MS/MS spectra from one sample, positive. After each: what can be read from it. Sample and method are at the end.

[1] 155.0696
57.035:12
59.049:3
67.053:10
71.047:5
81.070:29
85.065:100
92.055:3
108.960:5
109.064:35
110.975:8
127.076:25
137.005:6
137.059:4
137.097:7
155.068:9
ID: The ion is C8H11O3+. Estimated probability 1.00. RT 180 s.
Peak formulas, by exact mass: m/z 81.070 C6H9+ (C2H2O3 lost) | m/z 85.065 C5H9O+ (C3H2O2 lost) | m/z 109.064 C7H9O+ (CH2O2 lost) | m/z 127.076 C7H11O2+ (CO lost)

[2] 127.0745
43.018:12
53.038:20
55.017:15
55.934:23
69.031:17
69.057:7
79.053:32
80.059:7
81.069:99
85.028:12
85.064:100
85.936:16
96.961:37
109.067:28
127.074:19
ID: Likely formula C7H10O2 ([M+H]+, ion C7H11O2+). Estimated probability 0.94. RT 180 s.
Peak formulas, by exact mass: m/z 43.018 C2H3O+ (C5H8O lost) | m/z 53.038 C4H5+ (C3H6O2 lost) | m/z 55.017 C3H3O+ (C4H8O lost) | m/z 79.053 C6H7+ (CH4O2 lost) | m/z 81.069 C6H9+ (CH2O2 lost) | m/z 85.028 C4H5O2+ (C3H6 lost) | m/z 85.064 C5H9O+ (C2H2O lost)
Candidates for C7H10O2 [M+H]+, with the chance of each: 5,5-dimethyl-3-methylenedihydrofuran-2-one, C=C1CC(C)(C)OC1=O: 5% | CC1CC(C)C(=O)C1=O: 4% | 3-methylideneoxepan-2-one, C=C1CCCCOC1=O: 4% | other: 87%

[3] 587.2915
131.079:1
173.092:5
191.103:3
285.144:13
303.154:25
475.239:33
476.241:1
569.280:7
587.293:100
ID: Likely formula C26H42N4O11 ([M+H]+, ion C26H43N4O11+). Likely class: Carboxylic acids and derivatives. Estimated probability 0.95. RT 180 s.
Peak formulas, by exact mass: m/z 173.092 C7H13N2O3+ | m/z 191.103 C7H15N2O4+ | m/z 285.144 C13H21N2O5+ | m/z 303.154 C13H23N2O6+ | m/z 475.239 C20H35N4O9+ | m/z 569.280 C26H41N4O10+ (H2O lost) | m/z 587.293 precursor
Candidates for C26H42N4O11 [M+H]+, with the chance of each: CC(=O)NC(CCCN(O)C(=O)C=C(C)CCOC(=O)C(CCCN(O)C(=O)C=C(C)CCO)NC(C)=O)C(=O)O (in silico): 21% | other: 79%

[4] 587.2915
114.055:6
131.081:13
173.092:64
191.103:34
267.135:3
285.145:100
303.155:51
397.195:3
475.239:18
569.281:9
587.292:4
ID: Likely formula C26H42N4O11 ([M+H]+, ion C26H43N4O11+). Estimated probability 0.96. RT 180 s.
Peak formulas, by exact mass: m/z 114.055 C5H8NO2+ | m/z 131.081 C5H11N2O2+ | m/z 173.092 C7H13N2O3+ | m/z 191.103 C7H15N2O4+ | m/z 285.145 C13H21N2O5+ | m/z 303.155 C13H23N2O6+ | m/z 475.239 C20H35N4O9+ | m/z 569.281 C26H41N4O10+ (H2O lost) | m/z 587.292 precursor
Candidates for C26H42N4O11 [M+H]+, with the chance of each: CC(=O)NC(CCCN(O)C(=O)C=C(C)CCOC(=O)C(CCCN(O)C(=O)C=C(C)CCO)NC(C)=O)C(=O)O (in silico): 22% | other: 78%

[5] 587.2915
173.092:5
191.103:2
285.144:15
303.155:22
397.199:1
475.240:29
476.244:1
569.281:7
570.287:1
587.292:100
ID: Likely formula C26H42N4O11 ([M+H]+, ion C26H43N4O11+). Estimated probability 0.95. RT 182 s.
Peak formulas, by exact mass: m/z 173.092 C7H13N2O3+ | m/z 191.103 C7H15N2O4+ | m/z 285.144 C13H21N2O5+ | m/z 303.155 C13H23N2O6+ | m/z 475.240 C20H35N4O9+ | m/z 569.281 C26H41N4O10+ (H2O lost) | m/z 587.292 precursor
Candidates for C26H42N4O11 [M+H]+, with the chance of each: CC(=O)NC(CCCN(O)C(=O)C=C(C)CCOC(=O)C(CCCN(O)C(=O)C=C(C)CCO)NC(C)=O)C(=O)O (in silico): 21% | other: 79%

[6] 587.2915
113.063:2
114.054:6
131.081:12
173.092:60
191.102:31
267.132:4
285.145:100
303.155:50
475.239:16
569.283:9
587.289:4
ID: Likely formula C26H42N4O11 ([M+H]+, ion C26H43N4O11+). Estimated probability 0.96. RT 182 s.
Peak formulas, by exact mass: m/z 114.054 C5H8NO2+ | m/z 131.081 C5H11N2O2+ | m/z 173.092 C7H13N2O3+ | m/z 191.102 C7H15N2O4+ | m/z 285.145 C13H21N2O5+ | m/z 303.155 C13H23N2O6+ | m/z 475.239 C20H35N4O9+ | m/z 569.283 C26H41N4O10+ (H2O lost) | m/z 587.289 precursor
Candidates for C26H42N4O11 [M+H]+, with the chance of each: CC(=O)NC(CCCN(O)C(=O)C=C(C)CCOC(=O)C(CCCN(O)C(=O)C=C(C)CCO)NC(C)=O)C(=O)O (in silico): 22% | other: 78%

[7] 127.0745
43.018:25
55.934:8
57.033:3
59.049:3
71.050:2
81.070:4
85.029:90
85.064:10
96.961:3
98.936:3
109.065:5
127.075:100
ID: Likely formula C7H10O2 ([M+H]+, ion C7H11O2+). Estimated probability 0.93. RT 183 s.
Peak formulas, by exact mass: m/z 43.018 C2H3O+ (C5H8O lost) | m/z 81.070 C6H9+ (CH2O2 lost) | m/z 85.029 C4H5O2+ (C3H6 lost) | m/z 85.064 C5H9O+ (C2H2O lost) | m/z 109.065 C7H9O+ (H2O lost) | m/z 127.075 precursor
Candidates for C7H10O2 [M+H]+, with the chance of each: 4-hydroxyhepta-3,5-dien-2-one, CC=CC(O)=CC(C)=O: 15% | 2,6-dimethyl-2,3-dihydropyran-4-one, CC1=CC(=O)CC(C)O1: 10% | 1-cyclopropylbutane-1,3-dione, CC(=O)CC(=O)C1CC1: 5% | 2,5-dimethyl-2,3-dihydropyran-4-one, CC1=COC(C)CC1=O: 5% | other: 65%

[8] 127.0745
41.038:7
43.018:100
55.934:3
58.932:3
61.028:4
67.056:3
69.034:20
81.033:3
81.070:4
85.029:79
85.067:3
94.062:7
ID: Likely formula C7H10O2 ([M+H]+, ion C7H11O2+). Estimated probability 0.93. RT 183 s.
Peak formulas, by exact mass: m/z 41.038 C3H5+ (C4H6O2 lost) | m/z 43.018 C2H3O+ (C5H8O lost) | m/z 69.034 C4H5O+ (C3H6O lost) | m/z 85.029 C4H5O2+ (C3H6 lost)
Candidates for C7H10O2 [M+H]+, with the chance of each: 4-hydroxyhepta-3,5-dien-2-one, CC=CC(O)=CC(C)=O: 15% | 2,6-dimethyl-2,3-dihydropyran-4-one, CC1=CC(=O)CC(C)O1: 10% | 1-cyclopropylbutane-1,3-dione, CC(=O)CC(=O)C1CC1: 5% | 2,5-dimethyl-2,3-dihydropyran-4-one, CC1=COC(C)CC1=O: 5% | other: 65%

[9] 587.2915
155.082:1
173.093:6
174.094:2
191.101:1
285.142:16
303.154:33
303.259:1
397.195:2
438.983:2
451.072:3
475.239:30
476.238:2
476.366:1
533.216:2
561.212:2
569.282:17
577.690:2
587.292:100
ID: Likely formula C26H42N4O11 ([M+H]+, ion C26H43N4O11+). Estimated probability 0.93. RT 184 s.
Peak formulas, by exact mass: m/z 155.082 C7H11N2O2+ | m/z 173.093 C7H13N2O3+ | m/z 303.154 C13H23N2O6+ | m/z 475.239 C20H35N4O9+ | m/z 476.238 C24H34N3O7+ | m/z 569.282 C26H41N4O10+ (H2O lost) | m/z 587.292 precursor
Candidates for C26H42N4O11 [M+H]+, with the chance of each: CC(=O)NC(CCCN(O)C(=O)C=C(C)CCOC(=O)C(CCCN(O)C(=O)C=C(C)CCO)NC(C)=O)C(=O)O (in silico): 21% | other: 79%

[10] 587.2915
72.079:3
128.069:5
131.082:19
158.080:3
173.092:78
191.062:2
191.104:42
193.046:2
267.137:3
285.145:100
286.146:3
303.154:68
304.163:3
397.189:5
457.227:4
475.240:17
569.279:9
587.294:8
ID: Likely formula C26H42N4O11 ([M+H]+, ion C26H43N4O11+). Estimated probability 0.95. RT 184 s.
Peak formulas, by exact mass: m/z 131.082 C5H11N2O2+ | m/z 173.092 C7H13N2O3+ | m/z 191.104 C7H15N2O4+ | m/z 285.145 C13H21N2O5+ | m/z 303.154 C13H23N2O6+ | m/z 569.279 C26H41N4O10+ (H2O lost) | m/z 587.294 precursor
Candidates for C26H42N4O11 [M+H]+, with the chance of each: CC(=O)NC(CCCN(O)C(=O)C=C(C)CCOC(=O)C(CCCN(O)C(=O)C=C(C)CCO)NC(C)=O)C(=O)O (in silico): 22% | other: 78%

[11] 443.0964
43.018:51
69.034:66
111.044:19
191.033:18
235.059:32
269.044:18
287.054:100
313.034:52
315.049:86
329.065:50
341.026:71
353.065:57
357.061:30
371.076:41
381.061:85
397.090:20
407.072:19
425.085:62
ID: Likely formula C22H18O10 ([M+H]+, ion C22H19O10+). Estimated probability 0.98. RT 185 s.
Peak formulas, by exact mass: m/z 43.018 C2H3O+ | m/z 69.034 C4H5O+ | m/z 111.044 C6H7O2+ | m/z 191.033 C10H7O4+ | m/z 235.059 C12H11O5+ | m/z 269.044 C15H9O5+ | m/z 287.054 C15H11O6+ | m/z 313.034 C16H9O7+ | m/z 315.049 C16H11O7+ | m/z 329.065 C17H13O7+ | m/z 353.065 C19H13O7+ (C3H6O3 lost) | m/z 357.061 C18H13O8+ (C4H6O2 lost) | m/z 371.076 C19H15O8+ (C3H4O2 lost) | m/z 381.061 C20H13O8+ (C2H6O2 lost) | m/z 397.090 C21H17O8+ (CH2O2 lost) | m/z 425.085 C22H17O9+ (H2O lost)

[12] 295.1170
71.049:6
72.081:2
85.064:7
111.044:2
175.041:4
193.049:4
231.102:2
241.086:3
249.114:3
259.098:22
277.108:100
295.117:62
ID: Likely formula C15H18O6 ([M+H]+, ion C15H19O6+). Estimated probability 0.95. RT 186 s.
Peak formulas, by exact mass: m/z 71.049 C4H7O+ | m/z 85.064 C5H9O+ | m/z 193.049 C10H9O4+ | m/z 259.098 C15H15O4+ (2 H2O lost) | m/z 277.108 C15H17O5+ (H2O lost) | m/z 295.117 precursor

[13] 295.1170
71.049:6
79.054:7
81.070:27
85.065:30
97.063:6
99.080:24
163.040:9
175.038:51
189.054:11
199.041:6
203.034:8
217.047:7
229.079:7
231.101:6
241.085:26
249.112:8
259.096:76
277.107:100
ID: Likely formula C15H18O6 ([M+H]+, ion C15H19O6+). Estimated probability 0.96. RT 186 s.
Peak formulas, by exact mass: m/z 71.049 C4H7O+ | m/z 79.054 C6H7+ | m/z 81.070 C6H9+ | m/z 85.065 C5H9O+ | m/z 99.080 C6H11O+ | m/z 175.038 C10H7O3+ | m/z 189.054 C11H9O3+ | m/z 231.101 C14H15O3+ (CH2O2 + H2O lost) | m/z 241.085 C15H13O3+ (3 H2O lost) | m/z 249.112 C14H17O4+ (CH2O2 lost) | m/z 259.096 C15H15O4+ (2 H2O lost) | m/z 277.107 C15H17O5+ (H2O lost)

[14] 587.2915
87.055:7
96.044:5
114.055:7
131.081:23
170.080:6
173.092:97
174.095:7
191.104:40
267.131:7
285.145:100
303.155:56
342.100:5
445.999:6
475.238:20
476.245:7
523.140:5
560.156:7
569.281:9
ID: Likely formula C26H42N4O11 ([M+H]+, ion C26H43N4O11+). Estimated probability 0.94. RT 187 s.
Peak formulas, by exact mass: m/z 87.055 C3H7N2O+ | m/z 96.044 C5H6NO+ | m/z 114.055 C5H8NO2+ | m/z 131.081 C5H11N2O2+ | m/z 173.092 C7H13N2O3+ | m/z 191.104 C10H13N3O+• | m/z 285.145 C13H21N2O5+ | m/z 303.155 C13H23N2O6+ | m/z 475.238 C20H35N4O9+ | m/z 476.245 C22H38NO10+ | m/z 569.281 C26H41N4O10+ (H2O lost)
Candidates for C26H42N4O11 [M+H]+, with the chance of each: CC(=O)NC(CCCN(O)C(=O)C=C(C)CCOC(=O)C(CCCN(O)C(=O)C=C(C)CCO)NC(C)=O)C(=O)O (in silico): 22% | other: 78%

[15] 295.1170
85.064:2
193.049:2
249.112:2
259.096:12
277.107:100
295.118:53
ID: Likely formula C15H18O6 ([M+H]+, ion C15H19O6+). Estimated probability 0.96. RT 187 s.
Peak formulas, by exact mass: m/z 259.096 C15H15O4+ (2 H2O lost) | m/z 277.107 C15H17O5+ (H2O lost) | m/z 295.118 precursor

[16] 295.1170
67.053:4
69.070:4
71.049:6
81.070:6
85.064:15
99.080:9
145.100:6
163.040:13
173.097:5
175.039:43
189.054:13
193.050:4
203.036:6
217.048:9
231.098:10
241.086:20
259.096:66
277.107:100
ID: Likely formula C15H18O6 ([M+H]+, ion C15H19O6+). Estimated probability 0.98. RT 187 s.
Peak formulas, by exact mass: m/z 71.049 C4H7O+ | m/z 81.070 C6H9+ | m/z 85.064 C5H9O+ | m/z 99.080 C6H11O+ | m/z 163.040 C9H7O3+ | m/z 173.097 C12H13O+ | m/z 175.039 C10H7O3+ | m/z 189.054 C11H9O3+ | m/z 193.050 C10H9O4+ | m/z 241.086 C15H13O3+ (3 H2O lost) | m/z 259.096 C15H15O4+ (2 H2O lost) | m/z 277.107 C15H17O5+ (H2O lost)

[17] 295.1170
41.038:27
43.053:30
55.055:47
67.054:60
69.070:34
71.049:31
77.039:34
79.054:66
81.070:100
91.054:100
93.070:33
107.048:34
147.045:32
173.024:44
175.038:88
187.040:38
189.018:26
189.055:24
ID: Likely formula C15H18O6 ([M+H]+, ion C15H19O6+). Estimated probability 0.91. RT 187 s.
Peak formulas, by exact mass: m/z 41.038 C3H5+ | m/z 55.055 C4H7+ | m/z 67.054 C5H7+ | m/z 69.070 C5H9+ | m/z 71.049 C4H7O+ | m/z 77.039 C6H5+ | m/z 79.054 C6H7+ | m/z 81.070 C6H9+ | m/z 91.054 C7H7+ | m/z 93.070 C7H9+ | m/z 107.048 C7H7O+ | m/z 175.038 C10H7O3+ | m/z 189.055 C11H9O3+

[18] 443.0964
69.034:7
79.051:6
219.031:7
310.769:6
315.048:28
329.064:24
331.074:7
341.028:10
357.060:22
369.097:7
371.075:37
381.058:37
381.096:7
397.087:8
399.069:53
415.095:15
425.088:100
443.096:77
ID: Likely formula C22H18O10 ([M+H]+, ion C22H19O10+). Estimated probability 0.95. RT 187 s.
Peak formulas, by exact mass: m/z 69.034 C4H5O+ | m/z 315.048 C16H11O7+ | m/z 329.064 C17H13O7+ | m/z 341.028 C17H9O8+ | m/z 357.060 C18H13O8+ (C4H6O2 lost) | m/z 369.097 C20H17O7+ (C2H2O3 lost) | m/z 371.075 C19H15O8+ (C3H4O2 lost) | m/z 381.058 C20H13O8+ (C2H6O2 lost) | m/z 381.096 C21H17O7+ (CH2O3 lost) | m/z 399.069 C20H15O9+ (C2H4O lost) | m/z 425.088 C22H17O9+ (H2O lost) | m/z 443.096 precursor

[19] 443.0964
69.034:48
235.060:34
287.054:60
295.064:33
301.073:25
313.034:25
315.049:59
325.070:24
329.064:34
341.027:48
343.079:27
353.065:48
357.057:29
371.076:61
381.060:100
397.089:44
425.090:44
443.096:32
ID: Likely formula C22H18O10 ([M+H]+, ion C22H19O10+). Estimated probability 0.95. RT 187 s.
Peak formulas, by exact mass: m/z 69.034 C4H5O+ | m/z 235.060 C12H11O5+ | m/z 287.054 C15H11O6+ | m/z 301.073 C16H13O6+ | m/z 313.034 C16H9O7+ | m/z 315.049 C16H11O7+ | m/z 325.070 C18H13O6+ | m/z 329.064 C17H13O7+ | m/z 343.079 C18H15O7+ | m/z 353.065 C19H13O7+ (C3H6O3 lost) | m/z 371.076 C19H15O8+ (C3H4O2 lost) | m/z 381.060 C20H13O8+ (C2H6O2 lost) | m/z 397.089 C21H17O8+ (CH2O2 lost) | m/z 443.096 precursor

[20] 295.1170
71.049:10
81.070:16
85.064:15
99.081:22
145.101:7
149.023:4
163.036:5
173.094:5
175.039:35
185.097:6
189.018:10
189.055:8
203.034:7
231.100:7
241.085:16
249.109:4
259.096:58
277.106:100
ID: Likely formula C15H18O6 ([M+H]+, ion C15H19O6+). Estimated probability 0.97. RT 188 s.
Peak formulas, by exact mass: m/z 71.049 C4H7O+ | m/z 81.070 C6H9+ | m/z 85.064 C5H9O+ | m/z 99.081 C6H11O+ | m/z 145.101 C11H13+ | m/z 175.039 C10H7O3+ | m/z 185.097 C13H13O+ | m/z 189.055 C11H9O3+ | m/z 231.100 C14H15O3+ (CH2O2 + H2O lost) | m/z 241.085 C15H13O3+ (3 H2O lost) | m/z 259.096 C15H15O4+ (2 H2O lost) | m/z 277.106 C15H17O5+ (H2O lost)

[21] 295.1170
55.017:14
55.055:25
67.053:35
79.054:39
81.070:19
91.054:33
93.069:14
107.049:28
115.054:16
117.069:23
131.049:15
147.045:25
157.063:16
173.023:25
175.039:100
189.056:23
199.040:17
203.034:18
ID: Likely formula C15H18O6 ([M+H]+, ion C15H19O6+). Estimated probability 0.90. RT 188 s.
Peak formulas, by exact mass: m/z 55.017 C3H3O+ | m/z 55.055 C4H7+ | m/z 67.053 C5H7+ | m/z 79.054 C6H7+ | m/z 81.070 C6H9+ | m/z 91.054 C7H7+ | m/z 93.069 C7H9+ | m/z 107.049 C7H7O+ | m/z 115.054 C9H7+ | m/z 117.069 C9H9+ | m/z 131.049 C9H7O+ | m/z 147.045 C9H7O2+ | m/z 175.039 C10H7O3+ | m/z 189.056 C11H9O3+ | m/z 199.040 C12H7O3+ (C3H12O3 lost)

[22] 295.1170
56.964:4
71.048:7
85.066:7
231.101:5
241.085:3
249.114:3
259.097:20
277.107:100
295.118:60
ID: Likely formula C15H18O6 ([M+H]+, ion C15H19O6+). Estimated probability 0.95. RT 190 s.
Peak formulas, by exact mass: m/z 85.066 C5H9O+ | m/z 231.101 C14H15O3+ (CH2O2 + H2O lost) | m/z 259.097 C15H15O4+ (2 H2O lost) | m/z 277.107 C15H17O5+ (H2O lost) | m/z 295.118 precursor

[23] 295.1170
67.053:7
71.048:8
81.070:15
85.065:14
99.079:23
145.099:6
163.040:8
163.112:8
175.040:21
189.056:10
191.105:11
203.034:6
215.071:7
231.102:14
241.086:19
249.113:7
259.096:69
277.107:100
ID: Likely formula C15H18O6 ([M+H]+, ion C15H19O6+). Estimated probability 0.97. RT 190 s.
Peak formulas, by exact mass: m/z 71.048 C4H7O+ | m/z 81.070 C6H9+ | m/z 85.065 C5H9O+ | m/z 163.112 C11H15O+ | m/z 175.040 C10H7O3+ | m/z 189.056 C11H9O3+ | m/z 215.071 C13H11O3+ (C2H8O3 lost) | m/z 231.102 C14H15O3+ (CH2O2 + H2O lost) | m/z 241.086 C15H13O3+ (3 H2O lost) | m/z 249.113 C14H17O4+ (CH2O2 lost) | m/z 259.096 C15H15O4+ (2 H2O lost) | m/z 277.107 C15H17O5+ (H2O lost)

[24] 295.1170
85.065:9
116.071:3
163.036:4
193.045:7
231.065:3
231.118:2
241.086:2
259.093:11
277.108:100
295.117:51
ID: Likely formula C15H18O6 ([M+H]+, ion C15H19O6+). Estimated probability 0.94. RT 191 s.
Peak formulas, by exact mass: m/z 85.065 C5H9O+ | m/z 277.108 C15H17O5+ (H2O lost) | m/z 295.117 precursor

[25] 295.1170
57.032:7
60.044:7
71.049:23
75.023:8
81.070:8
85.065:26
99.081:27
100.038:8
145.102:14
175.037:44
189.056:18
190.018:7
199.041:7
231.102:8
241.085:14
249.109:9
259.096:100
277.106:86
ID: Likely formula C15H18O6 ([M+H]+, ion C15H19O6+). Estimated probability 0.95. RT 192 s.
Peak formulas, by exact mass: m/z 57.032 C3H5O+ | m/z 71.049 C4H7O+ | m/z 81.070 C6H9+ | m/z 85.065 C5H9O+ | m/z 99.081 C6H11O+ | m/z 145.102 C11H13+ | m/z 231.102 C14H15O3+ (CH2O2 + H2O lost) | m/z 241.085 C15H13O3+ (3 H2O lost) | m/z 259.096 C15H15O4+ (2 H2O lost) | m/z 277.106 C15H17O5+ (H2O lost)

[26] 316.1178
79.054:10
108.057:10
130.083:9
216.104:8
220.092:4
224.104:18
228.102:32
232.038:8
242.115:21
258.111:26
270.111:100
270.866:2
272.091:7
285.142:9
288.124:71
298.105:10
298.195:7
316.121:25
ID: Likely formula C17H17NO5 ([M+H]+, ion C17H18NO5+). Estimated probability 0.79. RT 195 s.
Peak formulas, by exact mass: m/z 79.054 C6H7+ | m/z 228.102 C14H14NO2+ (C3H4O3 lost) | m/z 258.111 C15H16NO3+ (C2H2O2 lost) | m/z 270.111 C16H16NO3+ (CH2O2 lost) | m/z 272.091 C15H14NO4+ (C2H4O lost) | m/z 288.124 C16H18NO4+ (CO lost) | m/z 298.105 C17H16NO4+ (H2O lost) | m/z 316.121 precursor

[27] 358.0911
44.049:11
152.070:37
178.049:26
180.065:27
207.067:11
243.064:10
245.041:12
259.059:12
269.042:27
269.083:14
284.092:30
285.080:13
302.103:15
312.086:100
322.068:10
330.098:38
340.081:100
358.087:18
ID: Likely formula C18H15NO7 ([M+H]+, ion C18H16NO7+). Estimated probability 0.90. RT 197 s.
Peak formulas, by exact mass: m/z 44.049 C2H6N+ | m/z 152.070 C8H10NO2+ | m/z 178.049 C9H8NO3+ | m/z 180.065 C9H10NO3+ | m/z 207.067 C14H9NO+• | m/z 243.064 C14H11O4+ | m/z 259.059 C14H11O5+ (C4H5NO2 lost) | m/z 269.042 C15H9O5+ (C3H7NO2 lost) | m/z 284.092 C16H14NO4+ (C2H2O3 lost) | m/z 302.103 C16H16NO5+ (C2O2 lost) | m/z 312.086 C17H14NO5+ (CH2O2 lost) | m/z 330.098 C17H16NO6+ (CO lost) | m/z 340.081 C18H14NO6+ (H2O lost)

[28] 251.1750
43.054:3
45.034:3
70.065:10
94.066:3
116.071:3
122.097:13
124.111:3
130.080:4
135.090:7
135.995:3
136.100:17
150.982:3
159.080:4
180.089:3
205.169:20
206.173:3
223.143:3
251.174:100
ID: Likely formula C14H22N2O2 ([M+H]+, ion C14H23N2O2+). Estimated probability 0.91. RT 197 s.
Peak formulas, by exact mass: m/z 43.054 C3H7+ | m/z 45.034 C2H5O+ | m/z 70.065 C4H8N+ | m/z 94.066 C6H8N+ | m/z 116.071 C5H10NO2+ | m/z 122.097 C8H12N+ | m/z 136.100 C8H12N2+• | m/z 159.080 C11H11O+ (C3H12N2O lost) | m/z 180.089 C9H12N2O2+• | m/z 205.169 C13H21N2+ (CH2O2 lost) | m/z 223.143 C12H19N2O2+ (C2H4 lost) | m/z 251.174 precursor

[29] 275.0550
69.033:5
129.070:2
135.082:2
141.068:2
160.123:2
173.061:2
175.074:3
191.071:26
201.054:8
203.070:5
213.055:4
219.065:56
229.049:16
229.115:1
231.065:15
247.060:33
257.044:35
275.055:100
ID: Likely formula C14H10O6 ([M+H]+, ion C14H11O6+). Estimated probability 0.71. RT 197 s.
Peak formulas, by exact mass: m/z 69.033 C4H5O+ | m/z 175.074 C11H11O2+ (C3O4 lost) | m/z 191.071 C11H11O3+ (C3O3 lost) | m/z 201.054 C12H9O3+ (C2H2O3 lost) | m/z 203.070 C12H11O3+ (C2O3 lost) | m/z 213.055 C13H9O3+ (CH2O3 lost) | m/z 219.065 C12H11O4+ (C2O2 lost) | m/z 229.049 C13H9O4+ (CH2O2 lost) | m/z 231.065 C13H11O4+ (CO2 lost) | m/z 247.060 C13H11O5+ (CO lost) | m/z 257.044 C14H9O5+ (H2O lost) | m/z 275.055 precursor
Candidates for C14H10O6 [M+H]+, with the chance of each: 3,4,8,9-tetrahydroxy-1-methylbenzo[c]chromen-6-one, Cc1cc(O)c(O)c2oc(=O)c3cc(O)c(O)cc3c12: 6% | 3,4,9,10-tetrahydroxy-8-methylbenzo[c]chromen-6-one, Cc1cc2c(=O)oc3c(O)c(O)ccc3c2c(O)c1O: 4% | 1,2,3-trihydroxy-6-methoxyxanthen-9-one, COc1ccc2c(=O)c3c(O)c(O)c(O)cc3oc2c1: 4% | other: 86%

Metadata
Source: Penicillium atrosanguineum
MS platform: 6545 Q-TOF LC/MS
Preparation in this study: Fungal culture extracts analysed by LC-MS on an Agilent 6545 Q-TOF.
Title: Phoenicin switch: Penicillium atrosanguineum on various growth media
Tags: Penicillium, atrosanguineum, carbon-sources
